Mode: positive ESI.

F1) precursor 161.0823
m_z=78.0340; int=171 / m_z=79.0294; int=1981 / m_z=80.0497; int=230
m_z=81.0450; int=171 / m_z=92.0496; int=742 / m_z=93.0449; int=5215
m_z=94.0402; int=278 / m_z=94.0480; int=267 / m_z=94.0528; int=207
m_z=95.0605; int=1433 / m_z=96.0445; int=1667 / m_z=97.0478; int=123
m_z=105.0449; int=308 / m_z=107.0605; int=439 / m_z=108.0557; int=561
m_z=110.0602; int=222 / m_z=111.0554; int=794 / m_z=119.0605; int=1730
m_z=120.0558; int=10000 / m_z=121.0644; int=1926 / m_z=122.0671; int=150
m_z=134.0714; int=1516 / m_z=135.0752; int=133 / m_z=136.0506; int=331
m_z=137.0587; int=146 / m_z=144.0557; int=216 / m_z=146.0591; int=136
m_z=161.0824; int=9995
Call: Composition C8H9N4+; not identified further. (p = 1.00). RT = 0.1 min.
Peak formulas, by exact mass: 161.0824 = C8H9N4+ (precursor); 134.0714 = C7H8N3+ (HCN lost); 121.0644 = C6H7N3+•; 120.0558 = C6H6N3+ (C2H3N lost); 119.0605 = C7H7N2+ (CH2N2 lost); 108.0557 = C5H6N3+ (C3H3N lost); 107.0605 = C6H7N2+ (C2H2N2 lost); 95.0605 = C5H7N2+ (C3H2N2 lost); 93.0449 = C5H5N2+ (C3H4N2 lost); 92.0496 = C6H6N+ (C2H3N3 lost); 79.0294 = C4H3N2+ (C4H6N2 lost)

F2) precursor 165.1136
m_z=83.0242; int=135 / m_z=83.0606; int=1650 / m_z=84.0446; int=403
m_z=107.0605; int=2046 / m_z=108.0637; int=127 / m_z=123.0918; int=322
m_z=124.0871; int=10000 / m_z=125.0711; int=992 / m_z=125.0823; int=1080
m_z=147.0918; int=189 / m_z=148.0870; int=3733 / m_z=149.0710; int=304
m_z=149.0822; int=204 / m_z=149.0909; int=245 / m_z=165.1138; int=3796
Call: Composition C8H13N4+; not identified further. (p = 1.00). RT = 0.4 min.
Peak formulas, by exact mass: 165.1138 = C8H13N4+ (precursor); 148.0870 = C8H10N3+ (NH3 lost); 125.0823 = C5H9N4+ (C3H4 lost); 124.0871 = C6H10N3+ (C2H3N lost); 107.0605 = C6H7N2+ (C2H6N2 lost); 83.0606 = C4H7N2+ (C4H6N2 lost)

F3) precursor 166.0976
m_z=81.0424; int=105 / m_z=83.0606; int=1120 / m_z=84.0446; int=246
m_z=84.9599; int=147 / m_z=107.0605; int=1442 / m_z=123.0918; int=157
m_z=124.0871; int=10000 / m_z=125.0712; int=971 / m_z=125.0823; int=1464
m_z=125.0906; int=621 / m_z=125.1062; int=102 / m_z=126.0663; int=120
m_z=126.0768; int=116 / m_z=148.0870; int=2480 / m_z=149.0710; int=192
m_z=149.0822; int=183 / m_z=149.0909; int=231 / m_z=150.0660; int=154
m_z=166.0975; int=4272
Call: Composition C8H12N3O+; not identified further. (p = 0.99). RT = 0.2 min.
Peak formulas, by exact mass: 166.0975 = C8H12N3O+ (precursor); 148.0870 = C8H10N3+ (H2O lost); 125.0712 = C6H9N2O+ (C2H3N lost); 124.0871 = C6H10N3+ (C2H2O lost); 107.0605 = C6H7N2+ (C2H5NO lost); 83.0606 = C4H7N2+ (C4H5NO lost)

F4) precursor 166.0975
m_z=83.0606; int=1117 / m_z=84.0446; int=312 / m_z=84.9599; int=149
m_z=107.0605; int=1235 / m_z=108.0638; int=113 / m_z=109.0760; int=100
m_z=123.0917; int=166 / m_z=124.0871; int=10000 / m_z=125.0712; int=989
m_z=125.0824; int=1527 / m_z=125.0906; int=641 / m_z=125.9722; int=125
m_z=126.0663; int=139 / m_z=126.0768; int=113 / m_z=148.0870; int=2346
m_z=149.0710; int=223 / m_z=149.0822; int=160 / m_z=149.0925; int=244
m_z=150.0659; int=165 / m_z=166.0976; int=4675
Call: Composition C8H12N3O+; not identified further. (p = 0.99). RT = 0.4 min.
Peak formulas, by exact mass: 166.0976 = C8H12N3O+ (precursor); 148.0870 = C8H10N3+ (H2O lost); 125.0712 = C6H9N2O+ (C2H3N lost); 124.0871 = C6H10N3+ (C2H2O lost); 107.0605 = C6H7N2+ (C2H5NO lost); 83.0606 = C4H7N2+ (C4H5NO lost)

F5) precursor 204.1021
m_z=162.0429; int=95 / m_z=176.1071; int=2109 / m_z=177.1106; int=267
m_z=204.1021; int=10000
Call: Likely formula C12H13NO2 ([M+H]+, ion C12H14NO2+). (p = 0.91). RT = 0.4 min.
Peak formulas, by exact mass: 204.1021 = C12H14NO2+ (precursor); 176.1071 = C11H14NO+ (CO lost)

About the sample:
MS platform: Q Exactive
Sample metadata: run type: blank
Data set: ONR RatStudy
